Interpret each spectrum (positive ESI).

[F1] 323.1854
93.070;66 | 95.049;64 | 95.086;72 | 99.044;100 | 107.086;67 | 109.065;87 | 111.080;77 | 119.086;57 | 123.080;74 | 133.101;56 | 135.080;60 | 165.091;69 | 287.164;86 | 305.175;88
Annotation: Ion formula C18H27O5+; adduct and structure open. (p = 0.98). Retention 6.9 min.
Annotated peaks: 305.175 C18H25O4+ loss of H2O; 287.164 C18H23O3+ loss of 2 H2O; 165.091 C10H13O2+ loss of C8H14O3; 119.086 C9H11+; 111.080 C7H11O+; 109.065 C7H9O+; 107.086 C8H11+; 99.044 C5H7O2+; 95.086 C7H11+; 95.049 C6H7O+; 93.070 C7H9+

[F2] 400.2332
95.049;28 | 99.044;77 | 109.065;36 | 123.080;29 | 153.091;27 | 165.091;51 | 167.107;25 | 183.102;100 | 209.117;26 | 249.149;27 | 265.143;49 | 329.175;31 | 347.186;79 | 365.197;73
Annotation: Likely formula C20H30O7 ([M+NH4]+, ion C20H34NO7+). (p = 0.97). Retention 6.8 min.
Annotated peaks: 365.197 C20H29O6+ loss of H2O + NH3; 347.186 C20H27O5+ loss of 2 H2O + NH3; 329.175 C20H25O4+ loss of H9NO3; 265.143 C15H21O4+ loss of C5H13NO3; 249.149 C15H21O3+ loss of C5H13NO4; 209.117 C12H17O3+ loss of C8H17NO4; 183.102 C10H15O3+; 167.107 C10H15O2+; 165.091 C10H13O2+; 153.091 C9H13O2+; 109.065 C7H9O+; 99.044 C5H7O2+; 95.049 C6H7O+

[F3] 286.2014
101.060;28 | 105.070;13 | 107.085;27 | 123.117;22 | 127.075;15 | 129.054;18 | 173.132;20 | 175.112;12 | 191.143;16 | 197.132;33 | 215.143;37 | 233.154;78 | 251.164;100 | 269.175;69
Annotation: Likely formula C15H24O4 ([M+NH4]+, ion C15H28NO4+). (p = 0.98). Retention 7.1 min.
Annotated peaks: 269.175 C15H25O4+ loss of NH3; 251.164 C15H23O3+ loss of H2O + NH3; 233.154 C15H21O2+ loss of 2 H2O + NH3; 215.143 C15H19O+ loss of H9NO3; 197.132 C15H17+ loss of H11NO4; 191.143 C13H19O+ loss of C2H9NO3; 175.112 C12H15O+ loss of C3H13NO3; 173.132 C13H17+ loss of C2H11NO4; 129.054 C6H9O3+ loss of C9H19NO; 127.075 C7H11O2+ loss of C8H17NO2; 123.117 C9H15+ loss of C6H13NO4; 107.085 C8H11+ loss of C7H17NO4; 105.070 C8H9+ loss of C7H19NO4; 101.060 C5H9O2+ loss of C10H19NO2

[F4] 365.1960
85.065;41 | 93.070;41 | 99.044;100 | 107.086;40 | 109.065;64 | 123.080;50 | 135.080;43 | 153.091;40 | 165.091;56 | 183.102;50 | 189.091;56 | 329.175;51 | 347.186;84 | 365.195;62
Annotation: Ion formula C20H29O6+; adduct and structure open. (p = 0.99). Retention 7.0 min.
Annotated peaks: 365.195 C20H29O6+ (precursor); 347.186 C20H27O5+ loss of H2O; 329.175 C20H25O4+ loss of 2 H2O; 189.091 C12H13O2+ loss of C8H16O4; 183.102 C10H15O3+ loss of C10H14O3; 165.091 C10H13O2+; 153.091 C9H13O2+; 109.065 C7H9O+; 107.086 C8H11+; 99.044 C5H7O2+; 93.070 C7H9+; 85.065 C5H9O+

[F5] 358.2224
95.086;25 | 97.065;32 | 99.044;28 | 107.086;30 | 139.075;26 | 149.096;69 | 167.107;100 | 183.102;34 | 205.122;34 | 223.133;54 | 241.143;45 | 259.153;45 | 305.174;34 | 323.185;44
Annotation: Ion formula C18H32NO6+; adduct and structure open. (p = 1.00). Retention 7.1 min.
Annotated peaks: 323.185 C18H27O5+ loss of H2O + NH3; 305.174 C18H25O4+ loss of 2 H2O + NH3; 241.143 C13H21O4+ loss of C5H11NO2; 223.133 C13H19O3+ loss of C5H13NO3; 183.102 C10H15O3+ loss of C8H17NO3; 167.107 C10H15O2+ loss of C8H17NO4; 139.075 C8H11O2+; 107.086 C8H11+; 99.044 C5H7O2+; 97.065 C6H9O+; 95.086 C7H11+

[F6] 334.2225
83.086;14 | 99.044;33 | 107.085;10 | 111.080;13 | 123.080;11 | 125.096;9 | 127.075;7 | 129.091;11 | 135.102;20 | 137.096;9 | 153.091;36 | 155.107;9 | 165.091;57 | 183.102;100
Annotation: Ion formula C16H32NO6+; adduct and structure open. (p = 0.98). Retention 7.0 min.
Annotated peaks: 183.102 C10H15O3+ loss of C6H17NO3; 165.091 C10H13O2+ loss of C6H19NO4; 155.107 C9H15O2+ loss of C7H17NO4; 153.091 C9H13O2+ loss of C7H19NO4; 137.096 C9H13O+ loss of C7H19NO5; 135.102 C6H15O3+ loss of C10H17NO3; 129.091 C7H13O2+; 127.075 C7H11O2+; 125.096 C8H13O+; 111.080 C7H11O+; 107.085 C8H11+; 99.044 C5H7O2+; 83.086 C6H11+

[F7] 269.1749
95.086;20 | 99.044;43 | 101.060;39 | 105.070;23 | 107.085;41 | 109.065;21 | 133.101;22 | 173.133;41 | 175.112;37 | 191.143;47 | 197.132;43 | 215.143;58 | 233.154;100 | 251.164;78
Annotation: Ion formula C15H25O4+; adduct and structure open. (p = 0.99). Retention 7.0 min.
Annotated peaks: 251.164 C15H23O3+ loss of H2O; 233.154 C15H21O2+ loss of 2 H2O; 215.143 C15H19O+ loss of 3 H2O; 197.132 C15H17+ loss of H8O4; 191.143 C13H19O+ loss of C2H6O3; 175.112 C12H15O+ loss of C3H10O3; 173.133 C13H17+ loss of C2H8O4; 109.065 C7H9O+ loss of C8H16O3; 107.085 C8H11+ loss of C7H14O4; 105.070 C8H9+ loss of C7H16O4; 101.060 C5H9O2+ loss of C10H16O2; 99.044 C5H7O2+ loss of C10H18O2; 95.086 C7H11+ loss of C8H14O4

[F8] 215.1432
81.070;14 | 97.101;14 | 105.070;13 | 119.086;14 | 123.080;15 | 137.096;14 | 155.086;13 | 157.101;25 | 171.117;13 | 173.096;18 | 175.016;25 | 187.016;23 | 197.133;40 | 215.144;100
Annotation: Ion formula C15H19O+; adduct and structure open. (p = 1.00) Possibly an in-source product of F3. Retention 7.1 min.
Annotated peaks: 215.144 C15H19O+ (precursor); 197.133 C15H17+ loss of H2O; 173.096 C12H13O+ loss of C3H6; 171.117 C13H15+ loss of C2H4O; 157.101 C12H13+ loss of C3H6O; 155.086 C12H11+ loss of C3H8O; 137.096 C9H13O+ loss of C6H6; 119.086 C9H11+ loss of C6H8O; 105.070 C8H9+ loss of C7H10O; 97.101 C7H13+ loss of C8H6O; 81.070 C6H9+ loss of C9H10O

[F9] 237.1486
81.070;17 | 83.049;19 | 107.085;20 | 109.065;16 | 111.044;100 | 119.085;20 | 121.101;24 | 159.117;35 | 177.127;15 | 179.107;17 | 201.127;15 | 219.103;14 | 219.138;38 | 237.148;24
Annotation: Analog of 7-methylidene-10-oxo-4-propan-2-ylundec-5-enoic acid (C=C(C=CC(CCC(=O)O)C(C)C)CCC(C)=O); mass difference -16.0313, -CH4. Formula C14H20O3, [M+H]+. The formula is firmer than the structure. Retention 7.1 min.
Annotated peaks: 237.148 C14H21O3+ (precursor); 219.138 C14H19O2+ loss of H2O; 201.127 C14H17O+ loss of 2 H2O; 179.107 C11H15O2+ loss of C3H6O; 177.127 C12H17O+ loss of C2H4O2; 159.117 C12H15+ loss of C2H6O3; 119.085 C9H11+ loss of C5H10O3; 111.044 C6H7O2+ loss of C8H14O; 109.065 C7H9O+ loss of C7H12O2; 107.085 C8H11+ loss of C6H10O3; 81.070 C6H9+ loss of C8H12O3

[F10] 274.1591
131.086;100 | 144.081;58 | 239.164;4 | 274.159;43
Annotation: Likely formula C20H19N ([M+H]+, ion C20H20N+). (p = 0.95). Retention 6.9 min.
Annotated peaks: 274.159 C20H20N+ (precursor); 144.081 C10H10N+ loss of C10H10; 131.086 C10H11+ loss of C10H9N

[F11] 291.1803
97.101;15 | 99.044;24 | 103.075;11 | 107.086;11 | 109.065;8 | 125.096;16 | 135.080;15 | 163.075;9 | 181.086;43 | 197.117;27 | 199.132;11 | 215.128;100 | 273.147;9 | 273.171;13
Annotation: Likely formula C14H26O6 ([M+H]+, ion C14H27O6+). (p = 0.93). Retention 7.1 min.
Annotated peaks: 215.128 C11H19O4+ loss of C3H8O2; 199.132 C11H19O3+ loss of C3H8O3; 197.117 C11H17O3+ loss of C3H10O3; 125.096 C8H13O+ loss of C6H14O5; 109.065 C7H9O+ loss of C7H18O5; 107.086 C8H11+ loss of C6H16O6; 103.075 C5H11O2+ loss of C9H16O4; 99.044 C5H7O2+ loss of C9H20O4; 97.101 C7H13+ loss of C7H14O6
Candidates for C14H26O6 [M+H]+, with the chance of each: O=C(CCCCCCCC(=O)OCCCO)OCCO (in silico) (10%); COCCOCCOC(=O)CCCCCCCC(=O)O (in silico) (5%); something else (85%)

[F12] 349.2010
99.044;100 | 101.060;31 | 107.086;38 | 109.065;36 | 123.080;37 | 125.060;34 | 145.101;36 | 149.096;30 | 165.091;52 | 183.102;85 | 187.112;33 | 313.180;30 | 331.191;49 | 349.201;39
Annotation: Ion formula C20H29O5+; adduct and structure open. (p = 0.99). Retention 7.1 min.
Annotated peaks: 349.201 C20H29O5+ (precursor); 331.191 C20H27O4+ loss of H2O; 313.180 C20H25O3+ loss of 2 H2O; 187.112 C13H15O+ loss of C7H14O4; 183.102 C10H15O3+ loss of C10H14O2; 165.091 C10H13O2+ loss of C10H16O3; 125.060 C7H9O2+; 109.065 C7H9O+; 107.086 C8H11+; 101.060 C5H9O2+; 99.044 C5H7O2+

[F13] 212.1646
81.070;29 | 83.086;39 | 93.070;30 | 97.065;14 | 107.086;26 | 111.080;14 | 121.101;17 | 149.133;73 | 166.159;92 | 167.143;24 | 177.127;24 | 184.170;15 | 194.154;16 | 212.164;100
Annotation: Ion formula C12H22NO2+; adduct and structure open. (p = 1.00). Retention 6.7 min.
Annotated peaks: 212.164 C12H22NO2+ (precursor); 194.154 C12H20NO+ loss of H2O; 184.170 C11H22NO+ loss of CO; 177.127 C12H17O+ loss of H2O + NH3; 167.143 C11H19O+ loss of CH3NO; 166.159 C11H20N+ loss of CH2O2; 149.133 C11H17+ loss of CH5NO2; 111.080 C7H11O+ loss of C5H11NO; 107.086 C8H11+ loss of C4H11NO2; 97.065 C6H9O+ loss of C6H13NO; 93.070 C7H9+ loss of C5H13NO2; 83.086 C6H11+ loss of C6H11NO2; 81.070 C6H9+ loss of C6H13NO2

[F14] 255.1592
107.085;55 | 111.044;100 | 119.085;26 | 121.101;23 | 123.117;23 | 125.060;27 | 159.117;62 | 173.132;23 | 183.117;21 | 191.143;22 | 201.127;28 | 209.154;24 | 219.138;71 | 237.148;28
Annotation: Likely formula C14H22O4 ([M+H]+, ion C14H23O4+). (p = 0.93). Retention 7.1 min.
Annotated peaks: 237.148 C14H21O3+ loss of H2O; 219.138 C14H19O2+ loss of 2 H2O; 209.154 C13H21O2+ loss of CH2O2; 201.127 C14H17O+ loss of 3 H2O; 191.143 C13H19O+ loss of CH2O2 + H2O; 183.117 C14H15+ loss of H8O4; 173.132 C13H17+ loss of CH6O4; 159.117 C12H15+ loss of C2H8O4; 125.060 C7H9O2+ loss of C7H14O2; 123.117 C9H15+ loss of C5H8O4; 119.085 C9H11+ loss of C5H12O4; 111.044 C6H7O2+ loss of C8H16O2; 107.085 C8H11+ loss of C6H12O4

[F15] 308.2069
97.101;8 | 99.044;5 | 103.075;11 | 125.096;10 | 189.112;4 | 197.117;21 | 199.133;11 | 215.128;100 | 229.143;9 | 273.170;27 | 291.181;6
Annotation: Likely formula C14H26O6 ([M+NH4]+, ion C14H30NO6+). Likely class: Hydroxy acids and derivatives. (p = 1.00). Retention 7.1 min.
Annotated peaks: 291.181 C14H27O6+ loss of NH3; 273.170 C14H25O5+ loss of H2O + NH3; 229.143 C12H21O4+ loss of C2H9NO2; 215.128 C11H19O4+ loss of C3H11NO2; 199.133 C11H19O3+ loss of C3H11NO3; 197.117 C11H17O3+ loss of C3H13NO3; 189.112 C9H17O4+ loss of C5H13NO2; 125.096 C8H13O+ loss of C6H17NO5; 103.075 C5H11O2+; 99.044 C5H7O2+; 97.101 C7H13+
Candidates for C14H26O6 [M+NH4]+, with the chance of each: COCCOCCOC(=O)CCCCCCCC(=O)O (in silico) (13%); something else (87%)

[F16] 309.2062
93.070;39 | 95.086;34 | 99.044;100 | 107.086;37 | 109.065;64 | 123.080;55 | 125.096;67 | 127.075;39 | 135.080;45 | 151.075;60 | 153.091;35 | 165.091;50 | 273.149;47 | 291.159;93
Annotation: Ion formula C18H29O4+; adduct and structure open. (p = 0.98). Retention 6.7 min.
Annotated peaks: 165.091 C10H13O2+ loss of C8H16O2; 153.091 C9H13O2+ loss of C9H16O2; 151.075 C9H11O2+ loss of C9H18O2; 127.075 C7H11O2+ loss of C11H18O2; 125.096 C8H13O+ loss of C10H16O3; 109.065 C7H9O+; 107.086 C8H11+; 99.044 C5H7O2+; 95.086 C7H11+; 93.070 C7H9+

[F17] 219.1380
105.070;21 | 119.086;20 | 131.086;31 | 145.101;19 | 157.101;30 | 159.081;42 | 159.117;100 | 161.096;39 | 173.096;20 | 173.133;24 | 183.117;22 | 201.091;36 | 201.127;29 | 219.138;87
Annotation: Ion formula C14H19O2+; adduct and structure open. (p = 1.00). Retention 7.1 min.
Annotated peaks: 219.138 C14H19O2+ (precursor); 201.127 C14H17O+ loss of H2O; 183.117 C14H15+ loss of 2 H2O; 173.133 C13H17+ loss of CH2O2; 173.096 C12H13O+ loss of C2H6O; 161.096 C11H13O+ loss of C3H6O; 159.117 C12H15+ loss of C2H4O2; 159.081 C11H11O+ loss of C3H8O; 157.101 C12H13+ loss of C2H6O2; 131.086 C10H11+ loss of C4H8O2; 119.086 C9H11+ loss of C5H8O2; 105.070 C8H9+ loss of C6H10O2

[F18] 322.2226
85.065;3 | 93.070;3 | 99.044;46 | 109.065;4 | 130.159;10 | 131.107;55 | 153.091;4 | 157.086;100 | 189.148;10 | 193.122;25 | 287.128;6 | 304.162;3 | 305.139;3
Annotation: Likely formula C15H28O6 ([M+NH4]+, ion C15H32NO6+). Likely class: Organooxygen compounds. (p = 0.98). Retention 7.1 min.
Annotated peaks: 193.122 C12H17O2+ loss of C3H15NO4; 189.148 C10H21O3+ loss of C5H11NO3; 157.086 C8H13O3+ loss of C7H19NO3; 153.091 C9H13O2+ loss of C6H19NO4; 131.107 C7H15O2+ loss of C8H17NO4; 109.065 C7H9O+; 99.044 C5H7O2+

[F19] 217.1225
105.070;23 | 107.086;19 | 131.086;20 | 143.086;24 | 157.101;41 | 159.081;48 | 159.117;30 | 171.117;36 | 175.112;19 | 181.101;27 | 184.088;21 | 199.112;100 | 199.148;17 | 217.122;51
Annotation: Ion formula C14H17O2+; adduct and structure open. (p = 1.00). Retention 6.9 min.
Annotated peaks: 217.122 C14H17O2+ (precursor); 199.112 C14H15O+ loss of H2O; 184.088 C13H12O+•; 181.101 C14H13+ loss of 2 H2O; 175.112 C12H15O+ loss of C2H2O; 171.117 C13H15+ loss of CH2O2; 159.117 C12H15+ loss of C2H2O2; 159.081 C11H11O+ loss of C3H6O; 157.101 C12H13+ loss of C2H4O2; 143.086 C11H11+ loss of C3H6O2; 131.086 C10H11+ loss of C4H6O2; 107.086 C8H11+ loss of C6H6O2; 105.070 C8H9+ loss of C6H8O2

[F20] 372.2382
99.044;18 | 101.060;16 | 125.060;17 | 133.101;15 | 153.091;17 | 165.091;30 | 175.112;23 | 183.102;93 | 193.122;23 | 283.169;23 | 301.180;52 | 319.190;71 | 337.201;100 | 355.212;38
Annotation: Likely formula C19H30O6 ([M+NH4]+, ion C19H34NO6+). (p = 0.99). Retention 6.9 min.
Annotated peaks: 355.212 C19H31O6+ loss of NH3; 337.201 C19H29O5+ loss of H2O + NH3; 319.190 C19H27O4+ loss of 2 H2O + NH3; 301.180 C19H25O3+ loss of H9NO3; 283.169 C19H23O2+ loss of H11NO4; 193.122 C12H17O2+ loss of C7H17NO4; 183.102 C10H15O3+ loss of C9H19NO3; 175.112 C12H15O+ loss of C7H19NO5; 165.091 C10H13O2+; 153.091 C9H13O2+; 125.060 C7H9O2+; 101.060 C5H9O2+; 99.044 C5H7O2+

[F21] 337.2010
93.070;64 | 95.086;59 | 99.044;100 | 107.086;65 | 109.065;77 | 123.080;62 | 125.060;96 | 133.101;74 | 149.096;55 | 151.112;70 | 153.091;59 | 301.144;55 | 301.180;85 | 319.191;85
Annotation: Ion formula C19H29O5+; adduct and structure open. (p = 1.00). Retention 6.7 min.
Annotated peaks: 319.191 C19H27O4+ loss of H2O; 301.180 C19H25O3+ loss of 2 H2O; 153.091 C9H13O2+ loss of C10H16O3; 151.112 C10H15O+ loss of C9H14O4; 125.060 C7H9O2+; 109.065 C7H9O+; 107.086 C8H11+; 99.044 C5H7O2+; 95.086 C7H11+; 93.070 C7H9+

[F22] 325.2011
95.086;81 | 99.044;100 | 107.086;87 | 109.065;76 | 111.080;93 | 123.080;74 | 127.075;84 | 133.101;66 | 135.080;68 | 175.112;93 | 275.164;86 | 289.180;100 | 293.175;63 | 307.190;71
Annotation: Ion formula C18H29O5+; adduct and structure open. (p = 0.97). Retention 7.1 min.
Annotated peaks: 307.190 C18H27O4+ loss of H2O; 293.175 C17H25O4+ loss of CH4O; 289.180 C18H25O3+ loss of 2 H2O; 275.164 C17H23O3+ loss of CH6O2; 175.112 C12H15O+ loss of C6H14O4; 127.075 C7H11O2+ loss of C11H18O3; 111.080 C7H11O+; 109.065 C7H9O+; 107.086 C8H11+; 99.044 C5H7O2+; 95.086 C7H11+

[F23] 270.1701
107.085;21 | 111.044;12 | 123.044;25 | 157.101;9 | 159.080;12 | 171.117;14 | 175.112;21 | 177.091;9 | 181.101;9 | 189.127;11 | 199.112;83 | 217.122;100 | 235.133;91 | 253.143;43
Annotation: Likely formula C14H20O4 ([M+NH4]+, ion C14H24NO4+). (p = 0.99). Retention 6.9 min.
Annotated peaks: 253.143 C14H21O4+ loss of NH3; 235.133 C14H19O3+ loss of H2O + NH3; 217.122 C14H17O2+ loss of 2 H2O + NH3; 199.112 C14H15O+ loss of H9NO3; 189.127 C13H17O+ loss of CH7NO3; 181.101 C14H13+ loss of H11NO4; 177.091 C11H13O2+ loss of C3H11NO2; 175.112 C12H15O+ loss of C2H9NO3; 171.117 C13H15+ loss of CH9NO4; 159.080 C11H11O+ loss of C3H13NO3; 157.101 C12H13+ loss of C2H11NO4; 123.044 C7H7O2+ loss of C7H17NO2; 111.044 C6H7O2+ loss of C8H17NO2; 107.085 C8H11+ loss of C6H13NO4

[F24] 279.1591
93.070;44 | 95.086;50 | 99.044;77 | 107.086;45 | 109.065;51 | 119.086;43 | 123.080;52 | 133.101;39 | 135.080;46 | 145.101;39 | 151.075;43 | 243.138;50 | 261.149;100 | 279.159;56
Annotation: Ion formula C16H23O4+; adduct and structure open. (p = 1.00). Retention 7.1 min.
Annotated peaks: 279.159 C16H23O4+ (precursor); 261.149 C16H21O3+ loss of H2O; 243.138 C16H19O2+ loss of 2 H2O; 151.075 C9H11O2+ loss of C7H12O2; 119.086 C9H11+ loss of C7H12O4; 109.065 C7H9O+ loss of C9H14O3; 107.086 C8H11+ loss of C8H12O4; 99.044 C5H7O2+ loss of C11H16O2; 95.086 C7H11+ loss of C9H12O4; 93.070 C7H9+ loss of C9H14O4

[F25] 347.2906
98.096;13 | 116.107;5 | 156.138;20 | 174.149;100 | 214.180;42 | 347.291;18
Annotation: Ion formula C18H39N2O4+; adduct and structure open. (p = 0.92). Retention 7.0 min.
Annotated peaks: 347.291 C18H39N2O4+ (precursor); 214.180 C12H24NO2+ loss of C6H15NO2; 174.149 C9H20NO2+ loss of C9H19NO2; 156.138 C9H18NO+ loss of C9H21NO3; 116.107 C6H14NO+; 98.096 C6H12N+

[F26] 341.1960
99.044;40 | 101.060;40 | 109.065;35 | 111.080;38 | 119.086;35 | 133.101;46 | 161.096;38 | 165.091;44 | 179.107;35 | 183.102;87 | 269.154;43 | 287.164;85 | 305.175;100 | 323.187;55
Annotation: Ion formula C18H29O6+; adduct and structure open. (p = 0.99). Retention 6.8 min.
Annotated peaks: 305.175 C18H25O4+ loss of 2 H2O; 287.164 C18H23O3+ loss of 3 H2O; 269.154 C18H21O2+ loss of H8O4; 183.102 C10H15O3+ loss of C8H14O3; 179.107 C11H15O2+ loss of C7H14O4; 165.091 C10H13O2+ loss of C8H16O4; 161.096 C11H13O+ loss of C7H16O5; 119.086 C9H11+; 111.080 C7H11O+; 109.065 C7H9O+; 101.060 C5H9O2+; 99.044 C5H7O2+

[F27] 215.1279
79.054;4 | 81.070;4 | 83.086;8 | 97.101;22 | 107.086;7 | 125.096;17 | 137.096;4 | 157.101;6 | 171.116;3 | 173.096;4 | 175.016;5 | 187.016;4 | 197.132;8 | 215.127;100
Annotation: Ion formula C11H19O4+; adduct and structure open. (p = 1.00). Retention 7.1 min.
Annotated peaks: 215.127 C11H19O4+ (precursor); 137.096 C9H13O+ loss of C2H6O3; 125.096 C8H13O+ loss of C3H6O3; 107.086 C8H11+ loss of C3H8O4; 97.101 C7H13+ loss of C4H6O4; 83.086 C6H11+ loss of C5H8O4; 81.070 C6H9+ loss of C5H10O4; 79.054 C6H7+ loss of C5H12O4
Candidates, with the chance of each: Ethylene azelate, O=C1CCCCCCCC(=O)OCCO1 as [M+H]+ (16%); 9-(2-hydroxyethoxy)-9-oxononanoic acid, O=C(O)CCCCCCCC(=O)OCCO as [M+H-H2O]+ (in silico) (8%); something else (76%)

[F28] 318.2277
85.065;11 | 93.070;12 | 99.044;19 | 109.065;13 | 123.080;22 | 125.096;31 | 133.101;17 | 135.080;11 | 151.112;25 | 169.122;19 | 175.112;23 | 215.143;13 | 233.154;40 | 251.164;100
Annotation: Likely formula C16H28O5 ([M+NH4]+, ion C16H32NO5+). (p = 0.91). Retention 6.9 min.
Annotated peaks: 251.164 C15H23O3+ loss of CH9NO2; 233.154 C15H21O2+ loss of CH11NO3; 215.143 C15H19O+ loss of CH13NO4; 169.122 C10H17O2+ loss of C6H15NO3; 151.112 C10H15O+ loss of C6H17NO4; 125.096 C8H13O+ loss of C8H19NO4; 109.065 C7H9O+; 99.044 C5H7O2+; 93.070 C7H9+; 85.065 C5H9O+

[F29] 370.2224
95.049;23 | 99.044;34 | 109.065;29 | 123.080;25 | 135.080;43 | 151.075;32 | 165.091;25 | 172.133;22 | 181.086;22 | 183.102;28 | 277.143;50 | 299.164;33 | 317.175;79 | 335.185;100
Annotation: Ion formula C19H32NO6+; adduct and structure open. (p = 1.00). Retention 7.0 min.
Annotated peaks: 335.185 C19H27O5+ loss of H2O + NH3; 317.175 C19H25O4+ loss of 2 H2O + NH3; 299.164 C19H23O3+ loss of H9NO3; 277.143 C16H21O4+ loss of C3H11NO2; 183.102 C10H15O3+ loss of C9H17NO3; 181.086 C10H13O3+ loss of C9H19NO3; 172.133 C9H18NO2+ loss of C10H14O4; 165.091 C10H13O2+; 151.075 C9H11O2+; 109.065 C7H9O+; 99.044 C5H7O2+; 95.049 C6H7O+

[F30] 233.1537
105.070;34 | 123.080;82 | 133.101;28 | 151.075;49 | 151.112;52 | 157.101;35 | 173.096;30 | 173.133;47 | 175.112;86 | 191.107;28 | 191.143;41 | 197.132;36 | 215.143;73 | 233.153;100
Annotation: Ion formula C15H21O2+; adduct and structure open. (p = 1.00). Retention 6.8 min.
Annotated peaks: 233.153 C15H21O2+ (precursor); 215.143 C15H19O+ loss of H2O; 197.132 C15H17+ loss of 2 H2O; 191.143 C13H19O+ loss of C2H2O; 191.107 C12H15O2+ loss of C3H6; 175.112 C12H15O+ loss of C3H6O; 173.133 C13H17+ loss of C2H4O2; 173.096 C12H13O+ loss of C3H8O; 157.101 C12H13+ loss of C3H8O2; 151.112 C10H15O+ loss of C5H6O; 151.075 C9H11O2+ loss of C6H10; 105.070 C8H9+ loss of C7H12O2

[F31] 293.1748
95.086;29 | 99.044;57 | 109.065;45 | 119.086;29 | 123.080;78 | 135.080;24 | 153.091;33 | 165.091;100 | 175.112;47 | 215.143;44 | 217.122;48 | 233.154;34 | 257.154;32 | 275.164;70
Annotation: Ion formula C17H25O4+; adduct and structure open. (p = 1.00). Retention 7.0 min.
Annotated peaks: 275.164 C17H23O3+ loss of H2O; 257.154 C17H21O2+ loss of 2 H2O; 233.154 C15H21O2+ loss of C2H4O2; 217.122 C14H17O2+ loss of C3H8O2; 215.143 C15H19O+ loss of C2H6O3; 175.112 C12H15O+ loss of C5H10O3; 165.091 C10H13O2+ loss of C7H12O2; 153.091 C9H13O2+ loss of C8H12O2; 119.086 C9H11+ loss of C8H14O4; 109.065 C7H9O+ loss of C10H16O3; 99.044 C5H7O2+ loss of C12H18O2; 95.086 C7H11+ loss of C10H14O4

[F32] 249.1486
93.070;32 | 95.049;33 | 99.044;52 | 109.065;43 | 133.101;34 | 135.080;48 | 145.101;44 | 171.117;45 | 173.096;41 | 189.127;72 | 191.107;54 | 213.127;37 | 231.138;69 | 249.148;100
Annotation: Ion formula C15H21O3+; adduct and structure open. (p = 1.00). Retention 6.8 min.
Annotated peaks: 249.148 C15H21O3+ (precursor); 231.138 C15H19O2+ loss of H2O; 213.127 C15H17O+ loss of 2 H2O; 191.107 C12H15O2+ loss of C3H6O; 189.127 C13H17O+ loss of C2H4O2; 173.096 C12H13O+ loss of C3H8O2; 171.117 C13H15+ loss of C2H6O3; 109.065 C7H9O+ loss of C8H12O2; 99.044 C5H7O2+ loss of C10H14O; 95.049 C6H7O+ loss of C9H14O2; 93.070 C7H9+ loss of C8H12O3

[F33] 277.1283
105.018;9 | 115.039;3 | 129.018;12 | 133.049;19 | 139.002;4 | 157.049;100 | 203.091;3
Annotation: [M+H]+, C12H20O7, CCOC(=O)CC(O)(CC(=O)OCC)C(=O)OCC, Triethyl citrate [level 2]. (Organic acids and derivatives / Carboxylic acids and derivatives). Retention 7.0 min.
Annotated peaks: 203.091 C9H15O5+ loss of C3H6O2; 157.049 C7H9O4+ loss of C5H12O3; 133.049 C5H9O4+ loss of C7H12O3; 129.018 C5H5O4+ loss of C7H16O3; 115.039 C5H7O3+ loss of C7H14O4; 105.018 C3H5O4+ loss of C9H16O3

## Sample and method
Source given for the study: environmental samples
Acquired on: Q Exactive
Study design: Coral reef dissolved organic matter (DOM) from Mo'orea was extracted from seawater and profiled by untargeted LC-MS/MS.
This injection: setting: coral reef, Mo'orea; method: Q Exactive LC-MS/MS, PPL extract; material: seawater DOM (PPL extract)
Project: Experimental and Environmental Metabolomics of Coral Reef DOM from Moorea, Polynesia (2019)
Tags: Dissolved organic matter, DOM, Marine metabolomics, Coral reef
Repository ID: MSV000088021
